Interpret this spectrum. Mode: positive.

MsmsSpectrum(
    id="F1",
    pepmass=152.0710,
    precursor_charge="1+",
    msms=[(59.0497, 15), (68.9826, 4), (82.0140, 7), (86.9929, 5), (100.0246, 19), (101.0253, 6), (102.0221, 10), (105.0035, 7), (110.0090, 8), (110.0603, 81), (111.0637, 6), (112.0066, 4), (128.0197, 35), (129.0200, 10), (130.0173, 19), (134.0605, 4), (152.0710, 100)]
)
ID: Composition C8H10NO2+; not identified further. Possibly formed in the source. Estimated probability 1.00. Elutes at 39 s.

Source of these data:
Source: Homo sapiens
MS platform: Q Exactive
Material: serum
Title: U19 T1000 Serum Untargeted Metabolomics
Tags: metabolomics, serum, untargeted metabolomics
